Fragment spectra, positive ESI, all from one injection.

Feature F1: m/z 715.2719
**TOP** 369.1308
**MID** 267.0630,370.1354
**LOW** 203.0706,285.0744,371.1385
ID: Composition C38H44NaO12+; not identified further. Estimated probability 1.00. Observed at 351 s.
Peak assignments: 267.0630: C14H12NaO4+ | 285.0744: C14H14NaO5+ | 369.1308: C19H22NaO6+

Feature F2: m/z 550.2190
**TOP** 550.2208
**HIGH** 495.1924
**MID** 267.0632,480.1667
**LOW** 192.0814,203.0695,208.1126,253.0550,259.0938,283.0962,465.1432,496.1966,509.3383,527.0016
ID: Unknown. Observed at 372 s.

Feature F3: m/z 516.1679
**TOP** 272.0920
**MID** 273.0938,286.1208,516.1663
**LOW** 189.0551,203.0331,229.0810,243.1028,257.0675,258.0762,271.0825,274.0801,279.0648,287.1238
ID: Likely formula C29H25NO8 ([M+H]+, ion C29H26NO8+). Estimated probability 0.97. Observed at 375 s.
Peak assignments: 271.0825: C12H15O7+ | 272.0920: C15H14NO4+ | 286.1208: C17H18O4+• | 516.1663: C29H26NO8+ precursor
Structure candidates for C29H25NO8 [M+H]+, most likely first: Neoacrimarine G, COc1cc(O)c2c(=O)c3cccc(OC4c5c(ccc6ccc(=O)oc56)OC(C)(C)C4O)c3n(C)c2c1, p=46% | COc1ccc2c(=O)c3ccc(O)c(OC4c5c(ccc6ccc(=O)oc56)OC(C)(C)C4O)c3n(C)c2c1 (in silico), p=3% | not listed, p=51%

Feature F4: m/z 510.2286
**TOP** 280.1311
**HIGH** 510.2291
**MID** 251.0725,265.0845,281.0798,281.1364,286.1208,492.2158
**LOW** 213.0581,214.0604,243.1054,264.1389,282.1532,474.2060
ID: Formula C25H28FN7O4 ([M+H]+), rings plus double bonds: 15. No structure assigned. Observed at 376 s.
Peak assignments: 213.0581: C11H6FN4+ | 243.1054: C13H12FN4+ | 264.1389: C18H18NO+ | 280.1311: C14H14N7+ | 281.0798: C10H10FN6O3+ | 474.2060: C25H25FN7O2+ (loss of 2 H2O) | 492.2158: C25H27FN7O3+ (loss of H2O) | 510.2291: C25H29FN7O4+ precursor

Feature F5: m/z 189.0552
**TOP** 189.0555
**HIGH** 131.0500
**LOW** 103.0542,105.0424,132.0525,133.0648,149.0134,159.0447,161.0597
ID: Composition C11H9O3+; not identified further. Estimated probability 1.00. Observed at 380 s.
Peak assignments: 103.0542: C8H7+ (loss of C3H2O3) | 131.0500: C9H7O+ (loss of C2H2O2) | 159.0447: C10H7O2+ (loss of CH2O) | 161.0597: C10H9O2+ (loss of CO) | 189.0555: C11H9O3+ precursor
Structure candidates for C11H10O4 [M+H-H2O]+, most likely first: 8-(hydroxymethyl)-7-methoxy-2H-chromen-2-one, COc1ccc2ccc(=O)oc2c1CO, p=11% | not listed, p=89%

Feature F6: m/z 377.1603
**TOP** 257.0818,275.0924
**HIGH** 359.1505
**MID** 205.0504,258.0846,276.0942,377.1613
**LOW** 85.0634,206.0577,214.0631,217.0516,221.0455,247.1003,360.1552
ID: Likely formula C20H24O7 ([M+H]+, ion C20H25O7+). Likely class: Coumarins and derivatives. Estimated probability 0.98. Observed at 383 s.
Peak assignments: 205.0504: C11H9O4+ | 221.0455: C11H9O5+ | 257.0818: C15H13O4+ | 275.0924: C15H15O5+ | 359.1505: C20H23O6+ (loss of H2O) | 377.1613: C20H25O7+ precursor

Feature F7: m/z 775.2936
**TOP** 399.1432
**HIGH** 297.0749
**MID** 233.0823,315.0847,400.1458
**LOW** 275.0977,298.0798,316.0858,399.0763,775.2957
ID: Composition C40H48NaO14+; not identified further. Likely class: Coumarins and derivatives. Estimated probability 0.92. Observed at 387 s.
Peak assignments: 275.0977: C8H19O10+ | 297.0749: C15H14NaO5+ | 315.0847: C15H16NaO6+ | 775.2957: C40H48NaO14+ precursor

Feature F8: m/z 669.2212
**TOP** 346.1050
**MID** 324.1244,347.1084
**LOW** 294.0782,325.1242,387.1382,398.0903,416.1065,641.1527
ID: Composition C38H34N2NaO8+; not identified further. Estimated probability 0.94. Observed at 398 s.
Peak assignments: 324.1244: C19H18NO4+ | 346.1050: C19H17NNaO4+

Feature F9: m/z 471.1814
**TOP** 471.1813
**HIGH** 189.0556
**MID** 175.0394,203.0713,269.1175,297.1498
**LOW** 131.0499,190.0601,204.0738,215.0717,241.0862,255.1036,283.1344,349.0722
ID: Likely formula C29H26O6 ([M+H]+, ion C29H27O6+). Estimated probability 0.93. Observed at 404 s.
Peak assignments: 131.0499: C9H7O+ | 175.0394: C10H7O3+ | 189.0556: C11H9O3+ | 203.0713: C12H11O3+ | 241.0862: C15H13O3+ | 269.1175: C17H17O3+ | 297.1498: C19H21O3+ | 349.0722: C20H13O6+ | 471.1813: C29H27O6+ precursor

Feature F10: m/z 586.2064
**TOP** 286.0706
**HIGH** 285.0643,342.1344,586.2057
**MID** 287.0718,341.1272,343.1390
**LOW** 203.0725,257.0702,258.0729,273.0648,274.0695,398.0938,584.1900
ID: Likely formula C33H31NO9 ([M+H]+, ion C33H32NO9+). Estimated probability 0.94. Observed at 411 s.
Peak assignments: 285.0643: C15H11NO5+• | 286.0706: C15H12NO5+ | 341.1272: C19H19NO5+• | 342.1344: C19H20NO5+ | 586.2057: C33H32NO9+ precursor

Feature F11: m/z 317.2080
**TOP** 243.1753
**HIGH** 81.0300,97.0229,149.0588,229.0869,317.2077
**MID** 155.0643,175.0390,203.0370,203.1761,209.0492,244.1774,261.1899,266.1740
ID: Unknown. Observed at 412 s.

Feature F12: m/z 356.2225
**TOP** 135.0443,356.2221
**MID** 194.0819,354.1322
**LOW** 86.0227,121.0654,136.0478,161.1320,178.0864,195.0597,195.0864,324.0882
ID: Composition C22H30NO3+; not identified further. Estimated probability 0.93. Observed at 416 s.
Peak assignments: 121.0654: C8H9O+ | 135.0443: C8H7O2+ | 178.0864: C10H12NO2+ | 194.0819: C10H12NO3+ | 356.2221: C22H30NO3+ precursor

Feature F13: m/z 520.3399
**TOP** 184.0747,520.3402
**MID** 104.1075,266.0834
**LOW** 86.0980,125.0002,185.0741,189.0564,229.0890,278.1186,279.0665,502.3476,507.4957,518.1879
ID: LPC 18:2, C26H50NO7P, [M+H]+; lysophosphatidylcholine by its class-specific fragments. Double-bond position and branching are not determined. Observed at 420 s.
Peak assignments: 104.1075: C5H14NO+ | 125.0002: C2H6O4P+ | 520.3402: C26H51NO7P+ precursor

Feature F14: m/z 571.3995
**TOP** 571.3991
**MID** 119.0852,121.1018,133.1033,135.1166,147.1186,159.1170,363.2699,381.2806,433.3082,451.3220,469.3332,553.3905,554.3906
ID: Composition C35H55O6+; not identified further. Estimated probability 0.99. Observed at 437 s.
Peak assignments: 119.0852: C9H11+ | 121.1018: C9H13+ | 135.1166: C10H15+ | 159.1170: C12H15+ | 363.2699: C26H35O+ | 381.2806: C26H37O2+ | 451.3220: C30H43O3+ | 469.3332: C30H45O4+ | 553.3905: C35H53O5+ (loss of H2O) | 571.3991: C35H55O6+ precursor

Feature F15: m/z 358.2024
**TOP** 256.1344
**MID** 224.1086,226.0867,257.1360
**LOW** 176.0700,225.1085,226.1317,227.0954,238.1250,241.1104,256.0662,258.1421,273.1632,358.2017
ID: Composition C21H28NO4+; not identified further. Estimated probability 0.99. Observed at 450 s.
Peak assignments: 176.0700: C10H10NO2+ | 226.0867: C14H12NO2+ | 256.1344: C16H18NO2+ | 358.2017: C21H28NO4+ precursor

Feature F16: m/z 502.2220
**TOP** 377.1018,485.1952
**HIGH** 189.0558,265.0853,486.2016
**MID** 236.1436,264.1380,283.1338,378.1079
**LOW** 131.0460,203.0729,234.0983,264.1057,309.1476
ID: Composition C30H32NO6+; not identified further. Estimated probability 1.00. Observed at 463 s.
Peak assignments: 189.0558: C11H9O3+ | 234.0983: C9H16NO6+ | 236.1436: C17H18N+ | 264.1380: C18H18NO+ | 283.1338: C18H19O3+ | 377.1018: C22H17O6+ | 485.1952: C30H29O6+ (loss of NH3)

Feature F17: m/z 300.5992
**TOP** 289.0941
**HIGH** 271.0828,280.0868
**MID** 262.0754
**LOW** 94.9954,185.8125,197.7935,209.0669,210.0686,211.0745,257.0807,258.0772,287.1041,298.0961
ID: No annotation. Observed at 471 s.

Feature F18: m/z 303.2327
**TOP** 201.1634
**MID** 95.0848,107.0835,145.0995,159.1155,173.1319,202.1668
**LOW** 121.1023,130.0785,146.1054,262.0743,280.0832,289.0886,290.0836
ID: Composition C20H31O2+; not identified further. Estimated probability 0.98. Observed at 474 s.
Peak assignments: 95.0848: C7H11+ | 121.1023: C9H13+ | 173.1319: C13H17+ | 201.1634: C15H21+

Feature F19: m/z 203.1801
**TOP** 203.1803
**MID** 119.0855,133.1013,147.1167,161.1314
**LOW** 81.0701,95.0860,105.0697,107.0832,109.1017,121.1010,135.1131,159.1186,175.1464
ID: Composition C15H23+; not identified further. Estimated probability 1.00. Observed at 477 s.
Peak assignments: 81.0701: C6H9+ | 95.0860: C7H11+ | 105.0697: C8H9+ (loss of C7H14) | 109.1017: C8H13+ (loss of C7H10) | 119.0855: C9H11+ (loss of C6H12) | 121.1010: C9H13+ (loss of C6H10) | 133.1013: C10H13+ (loss of C5H10) | 147.1167: C11H15+ (loss of C4H8) | 203.1803: C15H23+ precursor

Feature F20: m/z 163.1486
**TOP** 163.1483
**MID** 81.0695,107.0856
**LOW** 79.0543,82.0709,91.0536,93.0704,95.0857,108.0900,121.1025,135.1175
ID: Composition C12H19+; not identified further. Estimated probability 1.00. Observed at 478 s.
Peak assignments: 79.0543: C6H7+ (loss of C6H12) | 81.0695: C6H9+ (loss of C6H10) | 93.0704: C7H9+ (loss of C5H10) | 95.0857: C7H11+ (loss of C5H8) | 107.0856: C8H11+ (loss of C4H8) | 135.1175: C10H15+ (loss of C2H4) | 163.1483: C12H19+ precursor

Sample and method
Source: Citrus sinensis
Mass spectrometer: maXis 4G
Preparation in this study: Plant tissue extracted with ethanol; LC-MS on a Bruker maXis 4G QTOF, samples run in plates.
Sample: hlb disease rating: 3; material: Roots; genotype: rootstock: Swingle; strain: Hamlin
Data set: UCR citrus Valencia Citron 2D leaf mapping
